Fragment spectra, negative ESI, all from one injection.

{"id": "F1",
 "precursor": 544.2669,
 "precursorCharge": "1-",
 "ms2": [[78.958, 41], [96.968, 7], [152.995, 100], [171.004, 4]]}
Lipid LPS 20:4 (C26H44NO9P, [M-H]-); chains and positions are not fixed. (p = 0.95).
Peak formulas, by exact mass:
- 171.004 C3H8O6P-
- 152.995 C3H6O5P-
- 96.968 H2O4P-
- 78.958 O3P-

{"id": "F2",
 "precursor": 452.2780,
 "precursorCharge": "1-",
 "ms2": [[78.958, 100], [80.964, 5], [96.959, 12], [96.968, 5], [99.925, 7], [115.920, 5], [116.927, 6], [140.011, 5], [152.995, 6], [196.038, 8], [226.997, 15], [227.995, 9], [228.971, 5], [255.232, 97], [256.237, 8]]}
Fragments are those of a lysophosphatidylethanolamine. Mass fits LPE 16:0, C21H44NO7P, as [M-H]-. The spectrum gives chain length, not branching or attachment site.
Peak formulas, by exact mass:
- 255.232 C16H31O2-
- 152.995 C3H6O5P-
- 140.011 C2H7NO4P-
- 96.968 H2O4P-
- 78.958 O3P-

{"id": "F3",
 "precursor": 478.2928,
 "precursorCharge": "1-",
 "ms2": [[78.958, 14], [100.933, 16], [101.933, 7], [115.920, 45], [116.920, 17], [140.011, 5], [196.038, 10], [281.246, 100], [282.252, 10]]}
Fragments are those of a lysophosphatidylethanolamine. Mass fits LPE 18:1, C23H46NO7P, as [M-H]-.
Peak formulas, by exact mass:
- 281.246 C18H33O2-
- 140.011 C2H7NO4P-
- 78.958 O3P-

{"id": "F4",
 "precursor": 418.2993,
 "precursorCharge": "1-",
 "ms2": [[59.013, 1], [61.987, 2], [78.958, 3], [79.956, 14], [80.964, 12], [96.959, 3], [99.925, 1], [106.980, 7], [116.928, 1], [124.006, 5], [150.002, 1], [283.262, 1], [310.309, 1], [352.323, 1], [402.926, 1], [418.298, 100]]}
Ion formula C22H44NO4S-; adduct and structure open. (p = 0.99).
Peak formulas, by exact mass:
- 418.298 precursor
- 310.309 C20H40NO-
- 283.262 C18H35O2-
- 124.006 C2H6NO3S-
- 106.980 C2H3O3S-
- 96.959 HO4S-
- 80.964 HO3S-
- 59.013 C2H3O2-

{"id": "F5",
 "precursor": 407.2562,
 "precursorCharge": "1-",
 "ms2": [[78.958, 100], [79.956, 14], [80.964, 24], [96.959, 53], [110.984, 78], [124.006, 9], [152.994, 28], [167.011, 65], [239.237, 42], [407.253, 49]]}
Ion formula C20H40O6P-; adduct and structure open. (p = 0.96).
Peak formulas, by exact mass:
- 407.253 precursor
- 239.237 C16H31O-
- 167.011 C4H8O5P-
- 152.994 C3H6O5P-
- 110.984 CH4O4P-
- 78.958 O3P-

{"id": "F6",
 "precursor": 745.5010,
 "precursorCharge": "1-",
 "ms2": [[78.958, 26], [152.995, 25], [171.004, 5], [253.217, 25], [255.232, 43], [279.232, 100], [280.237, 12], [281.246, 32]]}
[M-H]- of PG 34:2, C40H75O10P (rule-based lipid annotation).
Peak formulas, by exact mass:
- 281.246 C18H33O2-
- 279.232 C18H31O2-
- 255.232 C16H31O2-
- 171.004 C3H8O6P-
- 152.995 C3H6O5P-
- 78.958 O3P-

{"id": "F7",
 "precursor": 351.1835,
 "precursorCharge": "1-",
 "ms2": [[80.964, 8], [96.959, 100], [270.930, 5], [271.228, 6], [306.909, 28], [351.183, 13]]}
Likely formula C16H32O6S ([M-H]-, ion C16H31O6S-). (p = 0.98).
Peak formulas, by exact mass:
- 351.183 precursor
- 96.959 HO4S-
- 80.964 HO3S-
Chance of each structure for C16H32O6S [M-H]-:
- 2-sulfooxyhexadecanoic acid, CCCCCCCCCCCCCCC(OS(=O)(=O)O)C(=O)O: 10%
- other: 90%

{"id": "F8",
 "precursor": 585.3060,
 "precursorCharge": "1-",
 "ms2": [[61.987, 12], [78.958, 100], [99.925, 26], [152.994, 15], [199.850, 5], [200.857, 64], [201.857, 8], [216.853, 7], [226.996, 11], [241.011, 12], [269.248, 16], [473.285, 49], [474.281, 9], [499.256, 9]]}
[M-H]- of LPI 17:0, C26H51O12P (rule-based lipid annotation).
Peak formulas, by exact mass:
- 473.285 C21H46O9P-
- 152.994 C3H6O5P-
- 78.958 O3P-

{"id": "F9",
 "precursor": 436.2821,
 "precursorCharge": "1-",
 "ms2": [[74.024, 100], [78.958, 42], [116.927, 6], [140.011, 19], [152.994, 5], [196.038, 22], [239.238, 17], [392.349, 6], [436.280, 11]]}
Likely formula C21H44NO6P ([M-H]-, ion C21H43NO6P-). (p = 0.96).
Peak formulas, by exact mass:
- 436.280 precursor
- 152.994 C3H6O5P-
- 140.011 C2H7NO4P-
- 78.958 O3P-
- 74.024 C2H4NO2-

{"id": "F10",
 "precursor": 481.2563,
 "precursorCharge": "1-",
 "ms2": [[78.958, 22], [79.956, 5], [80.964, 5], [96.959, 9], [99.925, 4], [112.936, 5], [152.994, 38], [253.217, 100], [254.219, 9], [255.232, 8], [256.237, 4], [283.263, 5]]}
Lipid: LPG 16:1 (C22H43O9P, [M-H]-).
Peak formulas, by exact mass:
- 255.232 C16H31O2-
- 152.994 C3H6O5P-
- 78.958 O3P-

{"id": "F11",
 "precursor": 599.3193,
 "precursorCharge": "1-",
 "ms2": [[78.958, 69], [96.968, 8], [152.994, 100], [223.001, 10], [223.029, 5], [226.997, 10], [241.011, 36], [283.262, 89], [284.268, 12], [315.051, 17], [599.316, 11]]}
[M-H]- of LPI 18:0, C27H53O12P (rule-based lipid annotation).
Peak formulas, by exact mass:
- 599.316 precursor
- 283.262 C18H35O2-
- 152.994 C3H6O5P-
- 96.968 H2O4P-
- 78.958 O3P-

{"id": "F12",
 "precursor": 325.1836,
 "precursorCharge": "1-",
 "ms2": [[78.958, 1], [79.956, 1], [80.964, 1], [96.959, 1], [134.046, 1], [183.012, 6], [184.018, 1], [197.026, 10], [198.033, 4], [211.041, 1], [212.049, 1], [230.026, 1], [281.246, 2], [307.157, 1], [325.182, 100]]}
Likely formula C18H30O3S ([M-H]-, ion C18H29O3S-). (p = 0.95).
Peak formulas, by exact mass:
- 325.182 precursor
- 211.041 C10H11O3S-
- 198.033 C9H10O3S-•
- 197.026 C9H9O3S-
- 184.018 C8H8O3S-•
- 183.012 C8H7O3S-
- 80.964 HO3S-
Chance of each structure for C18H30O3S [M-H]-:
- 4-dodecan-3-ylbenzenesulfonic acid, CCCCCCCCCC(CC)c1ccc(S(=O)(=O)O)cc1: 13%
- other: 87%

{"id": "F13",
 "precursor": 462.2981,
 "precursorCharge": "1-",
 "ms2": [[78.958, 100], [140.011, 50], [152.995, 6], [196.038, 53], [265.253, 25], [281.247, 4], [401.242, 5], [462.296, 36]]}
Ion formula C23H45NO6P-; adduct and structure open. (p = 1.00).
Peak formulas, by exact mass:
- 462.296 precursor
- 401.242 C21H38O5P-
- 281.247 C18H33O2-
- 152.995 C3H6O5P-
- 140.011 C2H7NO4P-
- 78.958 O3P-

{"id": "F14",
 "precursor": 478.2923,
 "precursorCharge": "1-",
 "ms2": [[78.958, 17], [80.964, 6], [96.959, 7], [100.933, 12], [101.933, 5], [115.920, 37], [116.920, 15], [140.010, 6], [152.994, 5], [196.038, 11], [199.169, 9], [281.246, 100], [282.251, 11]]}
Fragments are those of a lysophosphatidylethanolamine. Mass fits LPE 18:1, C23H46NO7P, as [M-H]-.
Peak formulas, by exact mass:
- 281.246 C18H33O2-
- 199.169 C12H23O2-
- 152.994 C3H6O5P-
- 140.010 C2H7NO4P-
- 78.958 O3P-

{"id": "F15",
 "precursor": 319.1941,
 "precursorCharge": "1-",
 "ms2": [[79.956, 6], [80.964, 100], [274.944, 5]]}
Likely formula C16H32O4S ([M-H]-, ion C16H31O4S-). (p = 0.99).
Peak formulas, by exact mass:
- 80.964 HO3S-
Chance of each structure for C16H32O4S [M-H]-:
- 3-oxohexadecane-1-sulfonic acid, CCCCCCCCCCCCCC(=O)CCS(=O)(=O)O: 12%
- 1-oxohexadecane-2-sulfonic acid, CCCCCCCCCCCCCCC(C=O)S(=O)(=O)O: 5%
- 1-oxohexadecane-1-sulfonic acid, CCCCCCCCCCCCCCCC(=O)S(=O)(=O)O: 4%
- other: 79%

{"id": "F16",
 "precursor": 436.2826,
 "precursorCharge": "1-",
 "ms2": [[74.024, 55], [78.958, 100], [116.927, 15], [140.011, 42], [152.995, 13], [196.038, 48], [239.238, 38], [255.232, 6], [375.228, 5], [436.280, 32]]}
Ion formula C21H43NO6P-; adduct and structure open. (p = 1.00).
Peak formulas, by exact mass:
- 436.280 precursor
- 375.228 C19H36O5P-
- 152.995 C3H6O5P-
- 140.011 C2H7NO4P-
- 78.958 O3P-
- 74.024 C2H4NO2-

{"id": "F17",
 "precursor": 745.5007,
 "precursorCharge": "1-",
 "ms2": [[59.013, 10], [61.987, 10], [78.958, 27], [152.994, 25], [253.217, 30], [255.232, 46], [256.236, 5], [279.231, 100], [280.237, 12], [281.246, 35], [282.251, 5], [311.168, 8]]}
phosphatidylglycerol (or its isomer BMP); PG 34:2; C40H75O10P; [M-H]-.
Peak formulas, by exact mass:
- 281.246 C18H33O2-
- 279.231 C18H31O2-
- 255.232 C16H31O2-
- 152.994 C3H6O5P-
- 78.958 O3P-
- 59.013 C2H3O2-

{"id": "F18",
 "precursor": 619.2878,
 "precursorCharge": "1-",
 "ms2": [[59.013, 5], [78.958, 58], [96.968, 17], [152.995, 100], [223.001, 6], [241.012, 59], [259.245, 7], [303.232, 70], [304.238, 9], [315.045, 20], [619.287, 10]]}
Lipid: LPI 20:4 (C29H49O12P, [M-H]-).
Peak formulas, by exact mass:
- 619.287 precursor
- 315.045 C9H16O10P-
- 303.232 C20H31O2-
- 152.995 C3H6O5P-
- 96.968 H2O4P-
- 78.958 O3P-
- 59.013 C2H3O2-

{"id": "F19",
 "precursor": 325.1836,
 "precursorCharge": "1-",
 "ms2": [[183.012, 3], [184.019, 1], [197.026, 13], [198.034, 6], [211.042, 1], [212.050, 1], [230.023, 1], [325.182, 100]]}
Likely formula C18H30O3S ([M-H]-, ion C18H29O3S-). Likely class: Benzene and substituted derivatives. (p = 0.99).
Peak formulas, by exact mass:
- 325.182 precursor
- 211.042 C10H11O3S-
- 198.034 C9H10O3S-•
- 197.026 C9H9O3S-
Chance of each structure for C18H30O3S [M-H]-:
- 4-dodecan-3-ylbenzenesulfonic acid, CCCCCCCCCC(CC)c1ccc(S(=O)(=O)O)cc1: 28%
- other: 72%

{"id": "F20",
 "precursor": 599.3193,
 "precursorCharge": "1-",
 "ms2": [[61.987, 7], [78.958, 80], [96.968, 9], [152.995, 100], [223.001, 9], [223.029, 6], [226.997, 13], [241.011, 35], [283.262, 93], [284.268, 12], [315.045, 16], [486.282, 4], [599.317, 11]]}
lysophosphatidylinositol; LPI 18:0; C27H53O12P; [M-H]-.
Peak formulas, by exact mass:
- 599.317 precursor
- 315.045 C9H16O10P-
- 283.262 C18H35O2-
- 152.995 C3H6O5P-
- 96.968 H2O4P-
- 78.958 O3P-

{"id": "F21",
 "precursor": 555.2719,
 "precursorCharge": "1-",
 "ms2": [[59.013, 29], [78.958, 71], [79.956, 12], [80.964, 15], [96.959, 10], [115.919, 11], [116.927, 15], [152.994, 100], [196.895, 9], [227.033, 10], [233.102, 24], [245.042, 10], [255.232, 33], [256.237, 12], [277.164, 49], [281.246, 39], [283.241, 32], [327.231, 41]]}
Lipid: LPG 22:6 (C28H45O9P, [M-H]-).
Peak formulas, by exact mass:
- 327.231 C22H31O2-
- 283.241 C21H31-
- 281.246 C18H33O2-
- 277.164 C13H25O6-
- 255.232 C16H31O2-
- 245.042 C6H14O8P-
- 233.102 C10H17O6-
- 227.033 C13H7O4-
- 152.994 C3H6O5P-
- 78.958 O3P-
- 59.013 C2H3O2-

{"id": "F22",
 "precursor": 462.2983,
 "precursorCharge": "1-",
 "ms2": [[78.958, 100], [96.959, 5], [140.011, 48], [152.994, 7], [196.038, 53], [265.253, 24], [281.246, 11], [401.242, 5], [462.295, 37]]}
Ion formula C23H45NO6P-; adduct and structure open. (p = 1.00).
Peak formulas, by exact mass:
- 462.295 precursor
- 401.242 C21H38O5P-
- 281.246 C18H33O2-
- 152.994 C3H6O5P-
- 140.011 C2H7NO4P-
- 78.958 O3P-

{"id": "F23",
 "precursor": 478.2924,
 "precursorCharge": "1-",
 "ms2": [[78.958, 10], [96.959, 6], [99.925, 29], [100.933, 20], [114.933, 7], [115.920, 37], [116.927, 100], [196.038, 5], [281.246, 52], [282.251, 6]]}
lysophosphatidylethanolamine; LPE 18:1; C23H46NO7P; [M-H]-. The chain is known only by its carbons and double bonds.
Peak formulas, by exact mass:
- 281.246 C18H33O2-
- 78.958 O3P-

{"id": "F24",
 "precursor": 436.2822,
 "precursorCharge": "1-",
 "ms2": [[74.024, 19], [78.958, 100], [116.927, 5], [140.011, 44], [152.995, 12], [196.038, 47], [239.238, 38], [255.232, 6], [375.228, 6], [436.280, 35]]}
Ion formula C21H43NO6P-; adduct and structure open. Likely class: Glycerophospholipids. (p = 1.00).
Peak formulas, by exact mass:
- 436.280 precursor
- 375.228 C19H36O5P-
- 152.995 C3H6O5P-
- 140.011 C2H7NO4P-
- 78.958 O3P-
- 74.024 C2H4NO2-

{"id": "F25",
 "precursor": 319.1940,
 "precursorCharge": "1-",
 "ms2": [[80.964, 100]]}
Likely formula C16H32O4S ([M-H]-, ion C16H31O4S-). (p = 1.00).
Peak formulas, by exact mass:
- 80.964 HO3S-
Chance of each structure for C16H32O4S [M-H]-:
- 3-oxohexadecane-1-sulfonic acid, CCCCCCCCCCCCCC(=O)CCS(=O)(=O)O: 12%
- 1-oxohexadecane-2-sulfonic acid, CCCCCCCCCCCCCCC(C=O)S(=O)(=O)O: 5%
- 1-oxohexadecane-1-sulfonic acid, CCCCCCCCCCCCCCCC(=O)S(=O)(=O)O: 4%
- other: 79%

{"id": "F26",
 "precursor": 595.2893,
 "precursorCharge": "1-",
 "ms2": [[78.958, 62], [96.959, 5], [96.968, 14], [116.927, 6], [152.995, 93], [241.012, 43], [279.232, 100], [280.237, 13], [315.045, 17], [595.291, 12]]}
lysophosphatidylinositol; LPI 18:2; C27H49O12P; [M-H]-.
Peak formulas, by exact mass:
- 595.291 precursor
- 315.045 C9H16O10P-
- 279.232 C18H31O2-
- 152.995 C3H6O5P-
- 96.968 H2O4P-
- 78.958 O3P-

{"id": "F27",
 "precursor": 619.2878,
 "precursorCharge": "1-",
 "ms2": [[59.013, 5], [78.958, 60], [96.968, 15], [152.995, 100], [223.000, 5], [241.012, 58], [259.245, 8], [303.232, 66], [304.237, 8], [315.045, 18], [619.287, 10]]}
LPI 20:4, C29H49O12P, [M-H]-; lysophosphatidylinositol by its class-specific fragments.
Peak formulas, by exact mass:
- 619.287 precursor
- 315.045 C9H16O10P-
- 303.232 C20H31O2-
- 223.000 C6H8O7P-
- 152.995 C3H6O5P-
- 96.968 H2O4P-
- 78.958 O3P-
- 59.013 C2H3O2-

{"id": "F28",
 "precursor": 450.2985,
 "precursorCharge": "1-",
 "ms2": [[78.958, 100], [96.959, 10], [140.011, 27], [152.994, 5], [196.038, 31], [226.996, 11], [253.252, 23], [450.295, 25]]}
Ion formula C22H45NO6P-; adduct and structure open. Likely class: Glycerophospholipids. (p = 1.00).
Peak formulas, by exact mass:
- 450.295 precursor
- 253.252 C17H33O-
- 152.994 C3H6O5P-
- 140.011 C2H7NO4P-
- 78.958 O3P-

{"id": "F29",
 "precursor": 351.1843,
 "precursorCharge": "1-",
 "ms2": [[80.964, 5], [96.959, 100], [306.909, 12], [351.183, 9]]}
Likely formula C16H32O6S ([M-H]-, ion C16H31O6S-). (p = 0.98).
Peak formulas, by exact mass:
- 351.183 precursor
- 96.959 HO4S-
- 80.964 HO3S-
Chance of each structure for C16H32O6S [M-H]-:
- 2-sulfooxyhexadecanoic acid, CCCCCCCCCCCCCCC(OS(=O)(=O)O)C(=O)O: 10%
- other: 90%

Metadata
Study organism: Rattus norvegicus
Instrument: Thermo Q Exactive HF-X Orbitrap
Method: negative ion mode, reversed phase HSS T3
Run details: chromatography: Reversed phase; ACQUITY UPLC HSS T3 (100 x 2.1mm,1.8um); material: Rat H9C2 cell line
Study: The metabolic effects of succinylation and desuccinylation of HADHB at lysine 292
